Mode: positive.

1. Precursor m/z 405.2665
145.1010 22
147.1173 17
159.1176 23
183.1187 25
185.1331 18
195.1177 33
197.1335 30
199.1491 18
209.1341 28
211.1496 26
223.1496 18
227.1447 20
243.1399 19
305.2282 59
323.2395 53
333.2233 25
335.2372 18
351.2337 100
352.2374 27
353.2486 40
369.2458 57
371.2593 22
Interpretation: Level 3: C24H36O5 | [M+H]+ | 3a-7,12-diketo-cholanic-acid or isomer | CC(CCC(=O)O)C1CCC2C3C(=O)CC4CC(O)CCC4(C)C3CC(=O)C12C. Belongs to Lipids and lipid-like molecules > Steroids and steroid derivatives. Elutes at 279 s.
Fragment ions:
- 145.1010: C11H13+
- 147.1173: C11H15+
- 159.1176: C12H15+
- 183.1187: C14H15+
- 185.1331: C14H17+
- 195.1177: C15H15+
- 197.1335: C15H17+
- 199.1491: C15H19+
- 209.1341: C16H17+
- 211.1496: C16H19+
- 227.1447: C16H19O+
- 243.1399: C16H19O2+
- 305.2282: C23H29+
- 323.2395: C23H31O+ (loss of CH6O4)
- 333.2233: C24H29O+ (loss of H8O4)
- 351.2337: C24H31O2+ (loss of 3 H2O)
- 369.2458: C24H33O3+ (loss of 2 H2O)

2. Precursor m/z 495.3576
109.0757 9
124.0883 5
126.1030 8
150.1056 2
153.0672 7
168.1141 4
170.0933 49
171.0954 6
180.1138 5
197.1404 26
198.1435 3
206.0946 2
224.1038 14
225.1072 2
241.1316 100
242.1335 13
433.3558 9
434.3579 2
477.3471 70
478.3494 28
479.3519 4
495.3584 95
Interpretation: Ion C26H47N4O5+, likely [M+H]+ of C26H46N4O5; structure open. Confidence 0.97. Elutes at 285 s.
Fragment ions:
- 109.0757: C6H9N2+
- 126.1030: C6H12N3+
- 153.0672: C7H9N2O2+
- 170.0933: C7H12N3O2+
- 180.1138: C9H14N3O+
- 197.1404: C9H17N4O+
- 224.1038: C10H14N3O3+
- 433.3558: C25H45N4O2+ (loss of CH2O3)
- 477.3471: C26H45N4O4+ (loss of H2O)
- 495.3584: precursor
Possible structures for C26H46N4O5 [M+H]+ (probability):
- CCCCCCCCCCCCCC(O)CC(=O)NCCC(=O)NC(Cc1cncn1C)C(=O)O (in silico) 6%
- Cn1cncc1CC(NC(=O)CCNC(=O)CCCCCCCCCCCCCCCO)C(=O)O (in silico) 4%
- none of these 90%

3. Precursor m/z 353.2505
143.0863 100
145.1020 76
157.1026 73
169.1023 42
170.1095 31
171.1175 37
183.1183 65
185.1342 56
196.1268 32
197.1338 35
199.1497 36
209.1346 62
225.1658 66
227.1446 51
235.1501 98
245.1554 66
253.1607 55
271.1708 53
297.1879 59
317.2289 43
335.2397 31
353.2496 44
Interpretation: Ion formula C24H33O2+; adduct and structure open. Class: Steroids and steroid derivatives. Possibly formed in the source. Confidence 1.00. Elutes at 294 s.
Fragment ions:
- 143.0863: C11H11+
- 145.1020: C11H13+
- 157.1026: C12H13+
- 169.1023: C13H13+
- 171.1175: C13H15+
- 183.1183: C14H15+
- 185.1342: C14H17+
- 197.1338: C15H17+
- 199.1497: C15H19+
- 209.1346: C16H17+
- 225.1658: C17H21+
- 227.1446: C16H19O+
- 235.1501: C18H19+
- 245.1554: C16H21O2+
- 253.1607: C18H21O+
- 271.1708: C18H23O2+ (loss of C6H10)
- 297.1879: C20H25O2+ (loss of C4H8)
- 317.2289: C24H29+ (loss of 2 H2O)
- 335.2397: C24H31O+ (loss of H2O)
- 353.2496: precursor

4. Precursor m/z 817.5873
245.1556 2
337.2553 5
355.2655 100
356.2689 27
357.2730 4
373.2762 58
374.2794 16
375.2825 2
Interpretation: Ion formula C48H81O10+; adduct and structure open. Class: Steroids and steroid derivatives. Confidence 1.00. Elutes at 313 s.
Fragment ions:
- 355.2655: C24H35O2+
- 373.2762: C24H37O3+

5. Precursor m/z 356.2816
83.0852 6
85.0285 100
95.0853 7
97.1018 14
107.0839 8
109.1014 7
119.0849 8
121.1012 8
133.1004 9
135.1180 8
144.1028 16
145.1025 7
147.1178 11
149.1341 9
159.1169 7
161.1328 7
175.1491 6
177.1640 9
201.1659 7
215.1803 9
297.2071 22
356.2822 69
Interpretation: CAR 13:1, C20H37NO4, [M+H]+; acylcarnitine by its class-specific fragments. Elutes at 328 s.
Fragment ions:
- 83.0852: C6H11+
- 85.0285: C4H5O2+
- 95.0853: C7H11+
- 97.1018: C7H13+
- 107.0839: C8H11+
- 109.1014: C8H13+
- 119.0849: C9H11+
- 121.1012: C9H13+
- 133.1004: C10H13+
- 135.1180: C10H15+
- 144.1028: C7H14NO2+
- 145.1025: C11H13+
- 147.1178: C11H15+
- 149.1341: C11H17+
- 159.1169: C12H15+
- 161.1328: C12H17+
- 175.1491: C13H19+
- 177.1640: C13H21+
- 297.2071: C17H29O4+ (loss of C3H9N)
- 356.2822: precursor

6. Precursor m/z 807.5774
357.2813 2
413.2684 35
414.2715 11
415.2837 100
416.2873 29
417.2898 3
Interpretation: Ion formula C48H80NaO8+; adduct and structure open. Class: Steroids and steroid derivatives. Confidence 1.00. Elutes at 336 s.

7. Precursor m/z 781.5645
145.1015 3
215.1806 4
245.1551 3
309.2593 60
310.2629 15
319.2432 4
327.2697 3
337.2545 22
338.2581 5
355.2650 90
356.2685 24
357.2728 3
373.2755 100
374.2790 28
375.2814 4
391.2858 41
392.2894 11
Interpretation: Ion formula C48H77O8+; adduct and structure open. Class: Steroids and steroid derivatives. Confidence 1.00. Elutes at 340 s.
Fragment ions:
- 309.2593: C23H33+
- 337.2545: C24H33O+
- 355.2650: C24H35O2+
- 373.2755: C24H37O3+
- 391.2858: C24H39O4+

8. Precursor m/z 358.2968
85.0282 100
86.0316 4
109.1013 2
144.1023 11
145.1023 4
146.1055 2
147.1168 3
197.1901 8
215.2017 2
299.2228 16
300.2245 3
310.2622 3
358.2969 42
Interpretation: Lipid: CAR 13:0 (C20H39NO4, [M+H]+). The spectrum gives chain length, not branching or attachment site. Elutes at 342 s.
Fragment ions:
- 85.0282: C4H5O2+
- 144.1023: C7H14NO2+
- 145.1023: C11H13+
- 197.1901: C13H25O+
- 299.2228: C17H31O4+ (loss of C3H9N)
- 358.2969: precursor

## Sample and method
Organism: Acinonyx jubatus
Instrument: maXis
Study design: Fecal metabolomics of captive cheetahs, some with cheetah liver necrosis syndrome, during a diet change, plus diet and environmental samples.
Health: healthy
Material: feces
Title: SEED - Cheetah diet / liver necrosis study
Tags: cheetah, liver, diet, food, fecal
Accession: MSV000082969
